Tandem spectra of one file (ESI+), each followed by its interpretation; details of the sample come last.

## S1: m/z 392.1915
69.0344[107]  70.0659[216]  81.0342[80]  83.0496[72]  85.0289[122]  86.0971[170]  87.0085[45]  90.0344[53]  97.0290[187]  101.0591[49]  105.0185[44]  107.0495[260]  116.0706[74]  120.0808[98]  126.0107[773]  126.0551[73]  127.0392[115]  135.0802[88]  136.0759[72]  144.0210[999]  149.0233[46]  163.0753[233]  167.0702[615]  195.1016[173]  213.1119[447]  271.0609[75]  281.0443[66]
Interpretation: The ion is C17H30NO9+. Energy setting: 27.5.
Annotated peaks: 69.0344 C4H5O+; 81.0342 C5H5O+; 83.0496 C5H7O+; 85.0289 C4H5O2+; 87.0085 C3H3O3+; 97.0290 C5H5O2+; 101.0591 C5H9O2+; 105.0185 C3H5O4+; 107.0495 C7H7O+; 127.0392 C6H7O3+; 135.0802 C9H11O+; 149.0233 C8H5O3+; 163.0753 C10H11O2+; 167.0702 C9H11O3+; 195.1016 C11H15O3+; 213.1119 C11H17O4+

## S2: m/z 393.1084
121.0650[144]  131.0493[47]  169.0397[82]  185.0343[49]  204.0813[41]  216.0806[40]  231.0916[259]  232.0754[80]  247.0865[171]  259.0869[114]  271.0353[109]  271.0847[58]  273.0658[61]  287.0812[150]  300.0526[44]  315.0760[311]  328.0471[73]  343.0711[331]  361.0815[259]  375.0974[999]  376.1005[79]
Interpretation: C21H17N2O6+; most likely C21H16N2O6 as [M+H]+. No structure assigned. Energy setting: 27.5.
Annotated peaks: 121.0650 C8H9O+; 131.0493 C9H7O+; 204.0813 C15H10N+; 216.0806 C16H10N+; 231.0916 C16H11N2+; 232.0754 C16H10NO+; 247.0865 C16H11N2O+; 259.0869 C17H11N2O+; 271.0353 C13H7N2O5+; 273.0658 C17H9N2O2+; 287.0812 C18H11N2O2+; 315.0760 C19H11N2O3+ (loss of C2H6O3); 343.0711 C20H11N2O4+ (loss of CH6O2); 361.0815 C20H13N2O5+ (loss of CH4O); 375.0974 C21H15N2O5+ (loss of H2O)

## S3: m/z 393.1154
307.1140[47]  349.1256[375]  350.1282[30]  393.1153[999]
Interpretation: C17H22NaO9+; most likely C17H22O9 as [M+Na]+. No structure assigned. Energy setting: 27.5.
Annotated peaks: 349.1256 C16H22NaO7+ (loss of CO2); 393.1153 C17H22NaO9+ precursor

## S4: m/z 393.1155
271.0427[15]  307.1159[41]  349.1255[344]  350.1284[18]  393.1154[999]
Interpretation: C17H22NaO9+; most likely C17H22O9 as [M+Na]+. No structure assigned. Energy setting: 27.5.
Annotated peaks: 271.0427 C9H12NaO8+; 307.1159 C14H20NaO6+ (loss of C3H2O3); 349.1255 C16H22NaO7+ (loss of CO2); 393.1154 C17H22NaO9+ precursor

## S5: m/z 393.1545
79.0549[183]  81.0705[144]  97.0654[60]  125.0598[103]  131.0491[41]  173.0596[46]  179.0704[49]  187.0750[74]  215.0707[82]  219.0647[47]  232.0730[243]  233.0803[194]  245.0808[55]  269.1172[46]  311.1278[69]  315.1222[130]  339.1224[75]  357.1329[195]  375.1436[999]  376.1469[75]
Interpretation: C20H25O8+; most likely C20H24O8 as [M+H]+. No structure assigned. Energy setting: 27.5.
Annotated peaks: 79.0549 C6H7+; 81.0705 C6H9+; 97.0654 C6H9O+; 125.0598 C7H9O2+; 131.0491 C9H7O+; 173.0596 C11H9O2+; 179.0704 C10H11O3+; 187.0750 C12H11O2+; 215.0707 C13H11O3+; 219.0647 C12H11O4+; 232.0730 C13H12O4+•; 233.0803 C13H13O4+; 245.0808 C14H13O4+; 269.1172 C17H17O3+; 311.1278 C19H19O4+ (loss of CH6O4); 315.1222 C18H19O5+ (loss of C2H6O3); 339.1224 C20H19O5+ (loss of 3 H2O); 357.1329 C20H21O6+ (loss of 2 H2O); 375.1436 C20H23O7+ (loss of H2O)
Structure candidates for C20H24O8 [M+H]+, most likely first: COc1cc(O)c2c(c1OC)C=CCC(O)C(O)C(=O)C=CCC(C)OC2=O 0.09; Trihazone C, CC(=CCCC=CC=CC(C)CC(=O)O)C(O)=C1C(=O)OC(CC(=O)O)C1=O 0.08; COc1cc(O)c2c(c1)C=CC(O)C(O)C(O)C(=O)C=CC(C)C(C)OC2=O 0.03; CC(C=C(CO)C1OC1(C)C1=CC2=CC(=O)C(C)(O)C(O)C2=CO1)CC(=O)O (in silico) 0.03; other 0.77

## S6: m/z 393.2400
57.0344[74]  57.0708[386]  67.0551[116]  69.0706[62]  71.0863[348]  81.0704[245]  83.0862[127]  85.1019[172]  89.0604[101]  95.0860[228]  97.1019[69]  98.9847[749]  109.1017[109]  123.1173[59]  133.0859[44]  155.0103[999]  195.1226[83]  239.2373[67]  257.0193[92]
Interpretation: The ion is C19H38O6P+. Class: Glycerophospholipids. Energy setting: 27.5.
Annotated peaks: 57.0344 C3H5O+; 57.0708 C4H9+; 67.0551 C5H7+; 69.0706 C5H9+; 71.0863 C5H11+; 81.0704 C6H9+; 83.0862 C6H11+; 85.1019 C6H13+; 89.0604 C4H9O2+; 95.0860 C7H11+; 97.1019 C7H13+; 98.9847 H4O4P+; 109.1017 C8H13+; 123.1173 C9H15+; 133.0859 C6H13O3+; 155.0103 C3H8O5P+; 239.2373 C16H31O+
Structure candidates for C19H37O6P [M+H]+, most likely first: CPA(16:0/0:0), CCCCCCCCCCCCCCCC(=O)OCC1COP(=O)(O)O1 0.30; other 0.70

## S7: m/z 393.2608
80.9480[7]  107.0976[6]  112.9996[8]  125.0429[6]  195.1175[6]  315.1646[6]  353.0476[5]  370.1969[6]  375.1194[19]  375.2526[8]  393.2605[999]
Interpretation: Unassigned. Energy setting: 27.5.

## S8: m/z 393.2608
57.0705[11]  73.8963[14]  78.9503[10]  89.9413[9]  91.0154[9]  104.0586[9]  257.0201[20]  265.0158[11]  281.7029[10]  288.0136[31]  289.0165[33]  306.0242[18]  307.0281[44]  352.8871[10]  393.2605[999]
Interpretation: Not annotated. Energy setting: 27.5.

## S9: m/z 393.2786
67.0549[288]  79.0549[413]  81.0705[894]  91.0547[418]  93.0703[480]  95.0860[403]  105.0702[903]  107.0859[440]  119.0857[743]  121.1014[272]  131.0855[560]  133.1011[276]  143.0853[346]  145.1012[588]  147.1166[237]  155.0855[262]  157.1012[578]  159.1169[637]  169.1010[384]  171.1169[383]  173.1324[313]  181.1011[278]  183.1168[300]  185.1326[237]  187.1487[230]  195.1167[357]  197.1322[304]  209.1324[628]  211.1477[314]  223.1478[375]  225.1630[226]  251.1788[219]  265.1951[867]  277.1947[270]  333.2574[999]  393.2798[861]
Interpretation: Best ion formula, uncertain: C27H37O2+. Energy setting: 27.5.
Annotated peaks: 67.0549 C5H7+; 79.0549 C6H7+; 81.0705 C6H9+; 91.0547 C7H7+; 93.0703 C7H9+; 95.0860 C7H11+; 105.0702 C8H9+; 107.0859 C8H11+; 119.0857 C9H11+; 121.1014 C9H13+; 131.0855 C10H11+; 133.1011 C10H13+; 143.0853 C11H11+; 145.1012 C11H13+; 147.1166 C11H15+; 155.0855 C12H11+; 157.1012 C12H13+; 159.1169 C12H15+; 169.1010 C13H13+; 171.1169 C13H15+; 173.1324 C13H17+; 181.1011 C14H13+; 183.1168 C14H15+; 185.1326 C14H17+; 187.1487 C14H19+; 195.1167 C15H15+; 197.1322 C15H17+; 209.1324 C16H17+; 211.1477 C16H19+; 223.1478 C17H19+; 265.1951 C20H25+; 277.1947 C21H25+; 333.2574 C25H33+ (loss of C2H4O2); 393.2798 C27H37O2+ precursor

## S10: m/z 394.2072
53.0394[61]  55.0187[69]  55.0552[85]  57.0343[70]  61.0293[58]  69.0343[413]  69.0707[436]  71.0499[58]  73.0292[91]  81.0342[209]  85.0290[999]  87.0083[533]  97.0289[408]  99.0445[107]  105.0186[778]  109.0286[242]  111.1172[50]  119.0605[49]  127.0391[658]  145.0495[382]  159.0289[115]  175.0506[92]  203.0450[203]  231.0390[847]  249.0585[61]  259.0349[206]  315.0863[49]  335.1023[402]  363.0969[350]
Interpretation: C17H32NO9+; most likely C17H28O9 as [M+NH4]+. No structure assigned. Energy setting: 27.5.
Annotated peaks: 53.0394 C4H5+; 55.0187 C3H3O+; 55.0552 C4H7+; 57.0343 C3H5O+; 61.0293 C2H5O2+; 69.0343 C4H5O+; 69.0707 C5H9+; 71.0499 C4H7O+; 73.0292 C3H5O2+; 81.0342 C5H5O+; 85.0290 C4H5O2+; 87.0083 C3H3O3+; 97.0289 C5H5O2+; 99.0445 C5H7O2+; 105.0186 C3H5O4+; 109.0286 C6H5O2+; 111.1172 C8H15+; 127.0391 C6H7O3+; 145.0495 C6H9O4+; 159.0289 C6H7O5+
Structure candidates for C17H28O9 [M+NH4]+, most likely first: C=CCCCCCCOC1OC(COC(=O)CC(=O)O)C(O)C(O)C1O (in silico) 0.14; other 0.86

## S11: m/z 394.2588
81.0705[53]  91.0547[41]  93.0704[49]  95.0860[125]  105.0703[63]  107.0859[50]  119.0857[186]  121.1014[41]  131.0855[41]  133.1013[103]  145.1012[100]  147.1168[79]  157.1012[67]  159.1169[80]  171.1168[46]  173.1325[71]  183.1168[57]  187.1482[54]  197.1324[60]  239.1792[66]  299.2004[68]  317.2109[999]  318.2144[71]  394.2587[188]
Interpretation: C22H36NO5+; most likely C22H32O5 as [M+NH4]+. No structure assigned. Energy setting: 27.5.
Annotated peaks: 81.0705 C6H9+; 91.0547 C7H7+; 93.0704 C7H9+; 95.0860 C7H11+; 105.0703 C8H9+; 107.0859 C8H11+; 119.0857 C9H11+; 121.1014 C9H13+; 131.0855 C10H11+; 133.1013 C10H13+; 145.1012 C11H13+; 147.1168 C11H15+; 157.1012 C12H13+; 159.1169 C12H15+; 171.1168 C13H15+; 173.1325 C13H17+; 183.1168 C14H15+; 187.1482 C14H19+; 197.1324 C15H17+; 299.2004 C20H27O2+ (loss of C2H9NO3); 317.2109 C20H29O3+ (loss of C2H7NO2); 394.2587 C22H36NO5+ precursor

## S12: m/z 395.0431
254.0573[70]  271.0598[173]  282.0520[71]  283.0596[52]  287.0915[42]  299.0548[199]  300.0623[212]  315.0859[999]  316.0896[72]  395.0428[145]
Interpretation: C17H15O9S+; most likely C17H14O9S as [M+H]+. No structure assigned. Energy setting: 27.5.
Annotated peaks: 271.0598 C15H11O5+; 283.0596 C16H11O5+; 287.0915 C16H15O5+; 299.0548 C16H11O6+ (loss of CH4O3S); 300.0623 C16H12O6+•; 315.0859 C17H15O6+ (loss of SO3); 395.0428 C17H15O9S+ precursor

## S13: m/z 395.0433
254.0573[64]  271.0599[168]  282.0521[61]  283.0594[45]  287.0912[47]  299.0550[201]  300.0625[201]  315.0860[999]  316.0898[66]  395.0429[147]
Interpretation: C17H15O9S+; most likely C17H14O9S as [M+H]+. No structure assigned. Energy setting: 27.5.
Annotated peaks: 271.0599 C15H11O5+; 287.0912 C16H15O5+; 299.0550 C16H11O6+ (loss of CH4O3S); 300.0625 C16H12O6+•; 315.0860 C17H15O6+ (loss of SO3); 395.0429 C17H15O9S+ precursor

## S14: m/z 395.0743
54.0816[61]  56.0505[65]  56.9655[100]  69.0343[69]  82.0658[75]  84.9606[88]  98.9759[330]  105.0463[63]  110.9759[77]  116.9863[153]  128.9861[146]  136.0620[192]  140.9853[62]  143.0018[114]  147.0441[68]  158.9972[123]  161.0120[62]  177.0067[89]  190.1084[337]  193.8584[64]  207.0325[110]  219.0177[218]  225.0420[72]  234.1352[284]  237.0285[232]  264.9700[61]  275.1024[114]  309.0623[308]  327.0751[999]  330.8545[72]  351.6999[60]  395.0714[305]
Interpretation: Unassigned. Energy setting: 27.5.

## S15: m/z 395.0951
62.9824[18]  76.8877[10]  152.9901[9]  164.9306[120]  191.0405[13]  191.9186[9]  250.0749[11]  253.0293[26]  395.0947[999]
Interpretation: No confident match or formula. Energy setting: 27.5.

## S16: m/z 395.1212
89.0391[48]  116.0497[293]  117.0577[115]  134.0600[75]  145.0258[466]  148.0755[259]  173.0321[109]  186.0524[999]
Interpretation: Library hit: Trifloxystrobin CGA 321113; C19H17F3N2O4; [M+H]+; CON=C(C(=O)O)c1ccccc1CON=C(C)c1cccc(C(F)(F)F)c1. Isomers are not excluded. Energy setting: 27.5.
Annotated peaks: 116.0497 C8H6N+; 134.0600 C8H8NO+; 145.0258 C7H4F3+; 148.0755 C9H10NO+; 173.0321 C7H4F3N2+; 186.0524 C9H7F3N+

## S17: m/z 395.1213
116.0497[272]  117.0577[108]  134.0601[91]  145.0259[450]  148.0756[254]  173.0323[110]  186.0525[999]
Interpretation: Putatively Trifloxystrobin CGA 321113 (C19H17F3N2O4, [M+H]+): c1ccc(C(F)(F)F)cc1C(C)=NOCc1ccccc1C(=NOC)C(=O)O No standard was run, so an isomer is possible. Energy setting: 27.5.
Annotated peaks: 116.0497 C8H6N+; 134.0601 C8H8NO+; 145.0259 C7H4F3+; 148.0756 C9H10NO+; 173.0323 C7H4F3N2+; 186.0525 C9H7F3N+

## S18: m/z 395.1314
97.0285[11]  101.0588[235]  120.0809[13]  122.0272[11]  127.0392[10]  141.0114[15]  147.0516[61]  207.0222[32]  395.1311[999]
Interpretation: Unknown. Energy setting: 27.5.

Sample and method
Source given for the study: Scutellaria barbata
Acquired on: Q Exactive
Dataset: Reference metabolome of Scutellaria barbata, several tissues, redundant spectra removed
